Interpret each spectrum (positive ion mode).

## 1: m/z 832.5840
184.073 | 100 C5H15NO4P+; 86.097 | 26 C5H12N+; 70.065 | 10 C4H8N+; 84.081 | 6 C5H10N+; 72.081 | 4 C4H10N+; 120.081 | 4; 185.076 | 3; 124.999 | 3; 136.076 | 3
Assignment: [M+H]+ of PC 40:7, C48H82NO8P (rule-based lipid annotation). tR 427 s.

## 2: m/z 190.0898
86.097 | 100 C5H12N+; 173.063 | 69 C8H13O2S+ loss of NH3; 58.995 | 49 C2H3S+; 144.084 | 34 C7H14NS+ loss of CH2O2; 67.055 | 31 C5H7+; 190.089 | 25 C8H16NO2S+ (precursor); 86.990 | 23 C3H3OS+; 105.000 | 13 C3H5O2S+ loss of C5H11N; 101.042 | 10 C5H9S+ loss of C3H7NO2; 76.022 | 9 C2H6NS+; 127.058 | 9 C7H11S+ loss of CH5NO2; 55.018 | 7 C3H3O+; 69.070 | 6 C5H9+
Assignment: Likely formula C8H15NO2S ([M+H]+, ion C8H16NO2S+). tR 114 s.
Ranked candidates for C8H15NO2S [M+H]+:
  2-(2-methylpropyl)-1,3-thiazolidine-4-carboxylic acid, CC(C)CC1NC(C(=O)O)CS1, p=35%
  2-butyl-1,3-thiazolidine-4-carboxylic acid, CCCCC1NC(C(=O)O)CS1, p=17%
  2-butan-2-yl-1,3-thiazolidine-4-carboxylic acid, CCC(C)C1NC(C(=O)O)CS1, p=3%
  something else, p=45%

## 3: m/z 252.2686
252.269 | 100 C17H34N+ (precursor); 56.050 | 66 C3H6N+; 67.055 | 30 C5H7+; 95.086 | 16 C7H11+; 81.070 | 15 C6H9+; 55.055 | 4 C4H7+; 115.055 | 3; 138.894 | 3; 83.085 | 3 C6H11+
Assignment: Ion formula C17H34N+; adduct and structure open. tR 354 s.

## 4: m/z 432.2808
89.060 | 100 C4H9O2+; 133.086 | 62 C6H13O3+; 70.065 | 21; 177.112 | 9 C8H17O4+; 86.097 | 6; 354.012 | 6; 301.329 | 6; 116.122 | 6; 57.977 | 5
Assignment: Ion formula C18H42NO10+; adduct and structure open. tR 157 s.

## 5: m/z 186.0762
138.055 | 100 C7H8NO2+ loss of CH4O2; 144.066 | 62 C6H10NO3+ loss of C2H2O; 126.055 | 36 C6H8NO2+ loss of C2H4O2; 186.076 | 30 C8H12NO4+ (precursor); 96.044 | 16 C5H6NO+ loss of C3H6O3; 98.060 | 12 C5H8NO+ loss of C3H4O3; 88.022 | 11; 84.960 | 9; 86.096 | 9 C5H12N+ loss of C3O4; 60.045 | 8 C2H6NO+; 125.079 | 7; 79.043 | 6
Assignment: Ion formula C8H12NO4+; adduct and structure open. tR 33 s.

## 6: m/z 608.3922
81.070 | 100 C6H9+; 467.373 | 78 C28H51O5+; 71.086 | 18 C5H11+; 57.070 | 13 C4H9+; 468.379 | 13; 97.101 | 9 C7H13+; 127.075 | 9 C7H11O2+; 109.101 | 9 C8H13+; 578.691 | 9; 434.867 | 7; 210.940 | 7; 123.116 | 7 C9H15+; 444.258 | 7; 95.086 | 7 C7H11+; 292.013 | 7; 85.101 | 6 C6H13+; 145.086 | 6 C7H13O3+; 87.877 | 6
Assignment: Ion formula C30H59NO9P+; adduct and structure open. tR 448 s.

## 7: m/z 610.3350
425.326 | 100 C25H45O5+; 85.029 | 61 C4H5O2+; 57.070 | 23 C4H9+; 95.086 | 13 C7H11+; 159.066 | 11 C7H11O4+; 426.333 | 11; 184.074 | 10 C5H15NO4P+; 109.101 | 7 C8H13+; 71.086 | 7 C5H11+; 288.079 | 5 C15H15NO3P+; 97.101 | 5 C7H13+
Assignment: Ion formula C28H53NO11P+; adduct and structure open. tR 424 s.

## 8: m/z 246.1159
246.116 | 100 C11H20NO3S+ (precursor); 154.123 | 92 C9H16NO+ loss of C2H4O2S; 228.105 | 88 C11H18NO2S+ loss of H2O; 142.123 | 82 C8H16NO+; 218.121 | 25 C10H20NO2S+ loss of CO; 200.111 | 23 C10H18NOS+ loss of CH2O2; 173.026 | 23 C7H9O3S+ loss of C4H11N; 124.112 | 13 C8H14N+; 86.060 | 12 C4H8NO+; 86.006 | 9 C3H4NS+; 105.000 | 8 C3H5O2S+; 58.995 | 8 C2H3S+; 76.022 | 8 C2H6NS+; 97.101 | 7 C7H13+; 132.011 | 7 C4H6NO2S+; 229.088 | 7; 183.085 | 6; 86.990 | 6 C3H3OS+
Assignment: Ion formula C11H20NO3S+; adduct and structure open. tR 228 s.

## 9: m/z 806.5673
184.074 | 100 C5H15NO4P+; 86.097 | 26 C5H12N+; 70.065 | 10 C4H8N+; 72.081 | 7 C4H10N+; 125.000 | 7 C2H6O4P+; 84.081 | 6 C5H10N+; 84.045 | 5 C4H6NO+; 129.103 | 5; 120.081 | 4 C8H10N+; 136.076 | 4
Assignment: phosphatidylcholine; PC 38:6; C46H80NO8P; [M+H]+. tR 371 s.

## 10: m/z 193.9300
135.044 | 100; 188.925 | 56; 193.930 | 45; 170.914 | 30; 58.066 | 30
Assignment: No confident match or formula. tR 34 s.

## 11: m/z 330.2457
330.246 | 100 C18H36NO2S+ (precursor); 226.253 | 91 C15H32N+; 87.027 | 36 C4H7S+; 69.070 | 33 C5H9+; 95.086 | 31 C7H11+; 284.240 | 29 C17H34NS+ loss of CH2O2; 83.086 | 29 C6H11+; 81.070 | 27 C6H9+; 109.101 | 25 C8H13+; 101.042 | 23 C5H9S+; 67.054 | 17 C5H7+; 76.022 | 13 C2H6NS+; 313.219 | 9; 241.199 | 9 C15H29S+ loss of C3H7NO2; 97.101 | 9 C7H13+; 58.996 | 9 C2H3S+; 71.086 | 8 C5H11+; 55.055 | 7 C4H7+
Assignment: Likely formula C18H35NO2S ([M+H]+, ion C18H36NO2S+). Likely class: Carboxylic acids and derivatives. tR 406 s.
Ranked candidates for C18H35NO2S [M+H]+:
  CCCCCCCCCCCCCCC1NC(C(=O)O)CS1 (in silico), p=21%
  something else, p=79%

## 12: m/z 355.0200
113.000 | 100 CH6O4P+; 109.028 | 70 C6H5O2+; 81.034 | 39 C5H5O+; 98.984 | 29 H4O4P+; 257.043 | 16 C7H14O8P+ loss of H3PO4; 127.039 | 14 C6H7O3+; 177.033 | 5; 70.065 | 5; 234.286 | 4; 206.194 | 3; 52.007 | 3
Assignment: Likely formula C7H16O12P2 ([M+H]+, ion C7H17O12P2+). Likely class: Organooxygen compounds. tR 28 s.
Ranked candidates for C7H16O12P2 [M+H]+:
  COP(=O)(O)OC1C(O)C(O)C(O)C(O)C1OP(=O)(O)O (in silico), p=11%
  COP(=O)(O)OC1C(O)C(O)C(OP(=O)(O)O)C(O)C1O (in silico), p=5%
  COP(=O)(O)OC1C(O)C(O)C(O)C(OP(=O)(O)O)C1O (in silico), p=5%
  something else, p=79%

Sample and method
Source: Mus musculus
Instrument: Q Exactive
Preparation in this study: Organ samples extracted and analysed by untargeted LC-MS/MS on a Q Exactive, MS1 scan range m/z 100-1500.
Material: brain
Sex: female
Study: ABX 3D Mouse Plates 22-28
